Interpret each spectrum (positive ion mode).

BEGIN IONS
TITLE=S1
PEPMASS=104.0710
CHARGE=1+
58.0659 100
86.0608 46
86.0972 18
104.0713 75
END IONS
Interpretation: The ion is C4H10NO2+. Confidence 0.97. Observed at 22.2 min. CE 35.
Assigned peaks: 58.0659 C3H8N+ (CH2O2 lost); 86.0608 C4H8NO+ (H2O lost); 104.0713 precursor

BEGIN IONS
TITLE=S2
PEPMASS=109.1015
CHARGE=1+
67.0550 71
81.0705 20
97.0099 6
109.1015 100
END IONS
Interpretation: The ion is C8H13+. Confidence 0.93. Observed at 22.8 min. CE 35.
Assigned peaks: 67.0550 C5H7+ (C3H6 lost); 81.0705 C6H9+ (C2H4 lost); 109.1015 precursor

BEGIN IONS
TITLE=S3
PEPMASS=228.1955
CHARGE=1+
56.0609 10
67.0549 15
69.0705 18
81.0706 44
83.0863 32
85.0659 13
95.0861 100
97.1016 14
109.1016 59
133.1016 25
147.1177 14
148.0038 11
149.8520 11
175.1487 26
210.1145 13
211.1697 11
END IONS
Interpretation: The ion is C13H26NO2+. Confidence 1.00. Observed at 23.4 min. CE 35.
Assigned peaks: 67.0549 C5H7+ (C8H19NO2 lost); 69.0705 C5H9+ (C8H17NO2 lost); 81.0706 C6H9+ (C7H17NO2 lost); 83.0863 C6H11+ (C7H15NO2 lost); 85.0659 C5H9O+ (C8H17NO lost); 95.0861 C7H11+ (C6H15NO2 lost); 97.1016 C7H13+ (C6H13NO2 lost); 109.1016 C8H13+ (C5H13NO2 lost); 133.1016 C10H13+ (C3H13NO2 lost); 147.1177 C11H15+ (C2H11NO2 lost); 175.1487 C13H19+ (2 H2O + NH3 lost); 211.1697 C13H23O2+ (NH3 lost)

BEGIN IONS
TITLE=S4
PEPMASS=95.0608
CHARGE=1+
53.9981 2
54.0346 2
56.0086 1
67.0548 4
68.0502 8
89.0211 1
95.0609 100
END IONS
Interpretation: The ion is C5H7N2+. Confidence 0.92. Observed at 22.8 min. CE 35.
Assigned peaks: 54.0346 C3H4N+ (C2H3N lost); 68.0502 C4H6N+ (HCN lost); 95.0609 precursor

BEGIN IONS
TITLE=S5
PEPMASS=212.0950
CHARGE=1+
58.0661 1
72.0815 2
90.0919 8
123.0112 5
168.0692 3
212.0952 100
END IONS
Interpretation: The ion is C7H18NO4S+. Class: Organic sulfonic acids and derivatives. Confidence 1.00. Observed at 22.2 min. CE 35.
Assigned peaks: 58.0661 C3H8N+ (C4H10O4S lost); 72.0815 C4H10N+ (C3H8O4S lost); 90.0919 C4H12NO+ (C3H6O3S lost); 123.0112 C3H7O3S+ (C4H11NO lost); 168.0692 C5H14NO3S+ (C2H4O lost); 212.0952 precursor
Possible structures for C7H17NO4S [M+H]+ (probability): C[N+](C)(CCO)CCCS(=O)(=O)[O-]: 0.30; other: 0.70

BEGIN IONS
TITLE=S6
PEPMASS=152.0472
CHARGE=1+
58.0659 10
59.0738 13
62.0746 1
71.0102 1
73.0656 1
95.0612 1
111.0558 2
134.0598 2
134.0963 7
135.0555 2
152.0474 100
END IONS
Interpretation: The ion is C6H11KNO+. Another ion of the same compound would help confirm this. Confidence 0.97. Observed at 23.2 min. CE 35.
Assigned peaks: 58.0659 C3H8N+ (C3H3KO lost); 73.0656 C4H9O+ (C2H2KN lost); 152.0474 precursor

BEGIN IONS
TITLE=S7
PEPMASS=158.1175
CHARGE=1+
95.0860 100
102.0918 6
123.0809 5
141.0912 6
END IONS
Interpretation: The ion is C8H16NO2+. Confidence 1.00. Observed at 22.7 min. CE 35.
Assigned peaks: 95.0860 C7H11+ (CH5NO2 lost); 102.0918 C5H12NO+ (C3H4O lost); 123.0809 C8H11O+ (H2O + NH3 lost); 141.0912 C8H13O2+ (NH3 lost)

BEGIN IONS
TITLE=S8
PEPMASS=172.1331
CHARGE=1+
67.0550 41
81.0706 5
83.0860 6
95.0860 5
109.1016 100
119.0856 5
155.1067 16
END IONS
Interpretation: The ion is C9H18NO2+. Confidence 1.00. Observed at 22.7 min. CE 35.
Assigned peaks: 67.0550 C5H7+ (C4H11NO2 lost); 81.0706 C6H9+ (C3H9NO2 lost); 83.0860 C6H11+ (C3H7NO2 lost); 95.0860 C7H11+ (C2H7NO2 lost); 109.1016 C8H13+ (CH5NO2 lost); 119.0856 C9H11+ (2 H2O + NH3 lost); 155.1067 C9H15O2+ (NH3 lost)

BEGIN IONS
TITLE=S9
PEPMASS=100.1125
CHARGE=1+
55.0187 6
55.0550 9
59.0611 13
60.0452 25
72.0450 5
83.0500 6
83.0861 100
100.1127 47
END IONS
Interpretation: The ion is C6H14N+. Class: Organonitrogen compounds. Confidence 1.00. Observed at 22.7 min. CE 35.
Assigned peaks: 55.0550 C4H7+ (C2H7N lost); 83.0861 C6H11+ (NH3 lost); 100.1127 precursor

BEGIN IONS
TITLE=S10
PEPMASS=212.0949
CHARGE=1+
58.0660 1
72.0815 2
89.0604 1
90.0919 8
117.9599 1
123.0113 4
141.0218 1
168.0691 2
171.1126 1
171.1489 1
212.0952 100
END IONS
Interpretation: The ion is C7H18NO4S+. Class: Organic sulfonic acids and derivatives. Confidence 1.00. Observed at 23.6 min. CE 35.
Assigned peaks: 58.0660 C3H8N+ (C4H10O4S lost); 72.0815 C4H10N+ (C3H8O4S lost); 89.0604 C4H9O2+ (C3H9NO2S lost); 90.0919 C4H12NO+ (C3H6O3S lost); 123.0113 C3H7O3S+ (C4H11NO lost); 141.0218 C3H9O4S+ (C4H9N lost); 168.0691 C5H14NO3S+ (C2H4O lost); 212.0952 precursor
Possible structures for C7H17NO4S [M+H]+ (probability): C[N+](C)(CCO)CCCS(=O)(=O)[O-]: 0.30; other: 0.70

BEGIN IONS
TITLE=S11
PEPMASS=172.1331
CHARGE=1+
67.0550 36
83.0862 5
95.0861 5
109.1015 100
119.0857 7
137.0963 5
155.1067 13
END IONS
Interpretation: The ion is C9H18NO2+. Confidence 1.00. Observed at 23.1 min. CE 35.
Assigned peaks: 67.0550 C5H7+ (C4H11NO2 lost); 83.0862 C6H11+ (C3H7NO2 lost); 95.0861 C7H11+ (C2H7NO2 lost); 109.1015 C8H13+ (CH5NO2 lost); 119.0857 C9H11+ (2 H2O + NH3 lost); 137.0963 C9H13O+ (H2O + NH3 lost); 155.1067 C9H15O2+ (NH3 lost)

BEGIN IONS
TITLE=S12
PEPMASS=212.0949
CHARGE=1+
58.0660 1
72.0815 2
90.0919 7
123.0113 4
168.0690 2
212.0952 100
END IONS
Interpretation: The ion is C7H18NO4S+. Class: Organic sulfonic acids and derivatives. Confidence 1.00. Observed at 22.5 min. CE 35.
Assigned peaks: 58.0660 C3H8N+ (C4H10O4S lost); 72.0815 C4H10N+ (C3H8O4S lost); 90.0919 C4H12NO+ (C3H6O3S lost); 123.0113 C3H7O3S+ (C4H11NO lost); 168.0690 C5H14NO3S+ (C2H4O lost); 212.0952 precursor
Possible structures for C7H17NO4S [M+H]+ (probability): C[N+](C)(CCO)CCCS(=O)(=O)[O-]: 0.30; other: 0.70

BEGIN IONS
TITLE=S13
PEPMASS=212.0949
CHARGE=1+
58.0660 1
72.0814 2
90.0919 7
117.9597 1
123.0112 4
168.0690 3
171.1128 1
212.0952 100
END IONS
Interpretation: The ion is C7H18NO4S+. Class: Organic sulfonic acids and derivatives. Confidence 1.00. Observed at 23.3 min. CE 35.
Assigned peaks: 58.0660 C3H8N+ (C4H10O4S lost); 72.0814 C4H10N+ (C3H8O4S lost); 90.0919 C4H12NO+ (C3H6O3S lost); 123.0112 C3H7O3S+ (C4H11NO lost); 168.0690 C5H14NO3S+ (C2H4O lost); 212.0952 precursor
Possible structures for C7H17NO4S [M+H]+ (probability): C[N+](C)(CCO)CCCS(=O)(=O)[O-]: 0.30; other: 0.70

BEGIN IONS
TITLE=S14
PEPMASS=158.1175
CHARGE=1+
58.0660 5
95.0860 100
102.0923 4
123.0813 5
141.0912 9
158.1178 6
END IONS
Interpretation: The ion is C8H16NO2+. Confidence 1.00. Observed at 22.4 min. CE 35.
Assigned peaks: 58.0660 C3H8N+ (C5H8O2 lost); 95.0860 C7H11+ (CH5NO2 lost); 102.0923 C5H12NO+ (C3H4O lost); 123.0813 C8H11O+ (H2O + NH3 lost); 141.0912 C8H13O2+ (NH3 lost); 158.1178 precursor

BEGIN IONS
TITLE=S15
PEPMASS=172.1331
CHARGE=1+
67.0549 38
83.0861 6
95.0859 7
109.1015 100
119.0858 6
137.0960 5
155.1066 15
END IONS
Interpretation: The ion is C9H18NO2+. Confidence 1.00. Observed at 22.4 min. CE 35.
Assigned peaks: 67.0549 C5H7+ (C4H11NO2 lost); 83.0861 C6H11+ (C3H7NO2 lost); 95.0859 C7H11+ (C2H7NO2 lost); 109.1015 C8H13+ (CH5NO2 lost); 119.0858 C9H11+ (2 H2O + NH3 lost); 137.0960 C9H13O+ (H2O + NH3 lost); 155.1066 C9H15O2+ (NH3 lost)

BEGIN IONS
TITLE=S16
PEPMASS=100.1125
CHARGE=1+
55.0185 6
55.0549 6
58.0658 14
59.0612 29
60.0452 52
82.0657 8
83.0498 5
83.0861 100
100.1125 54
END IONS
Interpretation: Likely formula C6H13N ([M+H]+, ion C6H14N+). Class: Organonitrogen compounds. Confidence 1.00. Observed at 23.1 min. CE 35.
Assigned peaks: 55.0549 C4H7+ (C2H7N lost); 58.0658 C3H8N+ (C3H6 lost); 83.0861 C6H11+ (NH3 lost); 100.1125 precursor
Possible structures for C6H13N [M+H]+ (probability): Cyclohexylamine, NC1CCCCC1: 0.19; other: 0.81

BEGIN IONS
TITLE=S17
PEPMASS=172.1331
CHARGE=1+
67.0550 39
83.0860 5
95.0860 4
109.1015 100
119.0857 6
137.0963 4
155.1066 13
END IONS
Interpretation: The ion is C9H18NO2+. Confidence 1.00. Observed at 23.4 min. CE 35.
Assigned peaks: 67.0550 C5H7+ (C4H11NO2 lost); 83.0860 C6H11+ (C3H7NO2 lost); 95.0860 C7H11+ (C2H7NO2 lost); 109.1015 C8H13+ (CH5NO2 lost); 119.0857 C9H11+ (2 H2O + NH3 lost); 137.0963 C9H13O+ (H2O + NH3 lost); 155.1066 C9H15O2+ (NH3 lost)

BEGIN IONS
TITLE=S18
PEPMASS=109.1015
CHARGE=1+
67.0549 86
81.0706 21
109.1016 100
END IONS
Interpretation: The ion is C8H13+. Confidence 1.00. Observed at 22.4 min. CE 35.
Assigned peaks: 67.0549 C5H7+ (C3H6 lost); 81.0706 C6H9+ (C2H4 lost); 109.1016 precursor

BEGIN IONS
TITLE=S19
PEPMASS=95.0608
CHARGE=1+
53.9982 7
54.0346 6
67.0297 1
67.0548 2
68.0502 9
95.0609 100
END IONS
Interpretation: The ion is C5H7N2+. Confidence 1.00. Observed at 23.5 min. CE 35.
Assigned peaks: 54.0346 C3H4N+ (C2H3N lost); 67.0297 C3H3N2+ (C2H4 lost); 68.0502 C4H6N+ (HCN lost); 95.0609 precursor

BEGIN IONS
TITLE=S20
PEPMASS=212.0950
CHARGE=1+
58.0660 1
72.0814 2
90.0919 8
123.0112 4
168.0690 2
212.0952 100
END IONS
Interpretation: The ion is C7H18NO4S+. Class: Organic sulfonic acids and derivatives. Confidence 1.00. Observed at 22.9 min. CE 35.
Assigned peaks: 58.0660 C3H8N+ (C4H10O4S lost); 72.0814 C4H10N+ (C3H8O4S lost); 90.0919 C4H12NO+ (C3H6O3S lost); 123.0112 C3H7O3S+ (C4H11NO lost); 168.0690 C5H14NO3S+ (C2H4O lost); 212.0952 precursor
Possible structures for C7H17NO4S [M+H]+ (probability): C[N+](C)(CCO)CCCS(=O)(=O)[O-]: 0.30; other: 0.70

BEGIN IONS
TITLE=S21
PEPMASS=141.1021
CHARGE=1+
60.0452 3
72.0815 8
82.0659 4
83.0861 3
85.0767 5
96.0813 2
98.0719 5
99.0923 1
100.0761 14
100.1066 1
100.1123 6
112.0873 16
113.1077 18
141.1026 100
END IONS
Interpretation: The ion is C7H13N2O+. Confidence 0.99. Observed at 23.5 min. CE 35.
Assigned peaks: 60.0452 C2H6NO+ (C5H7N lost); 72.0815 C4H10N+ (C3H3NO lost); 82.0659 C5H8N+ (C2H5NO lost); 83.0861 C6H11+ (CH2N2O lost); 85.0767 C4H9N2+ (C3H4O lost); 96.0813 C6H10N+ (CH3NO lost); 99.0923 C5H11N2+ (C2H2O lost); 100.0761 C5H10NO+ (C2H3N lost); 113.1077 C6H13N2+ (CO lost); 141.1026 precursor

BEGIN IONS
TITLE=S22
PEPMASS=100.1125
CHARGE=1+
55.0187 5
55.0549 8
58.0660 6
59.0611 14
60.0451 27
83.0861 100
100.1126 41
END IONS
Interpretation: The ion is C6H14N+. Class: Organonitrogen compounds. Confidence 1.00. Observed at 22.4 min. CE 35.
Assigned peaks: 55.0549 C4H7+ (C2H7N lost); 58.0660 C3H8N+ (C3H6 lost); 83.0861 C6H11+ (NH3 lost); 100.1126 precursor

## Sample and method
This injection: blank or medium control
MassIVE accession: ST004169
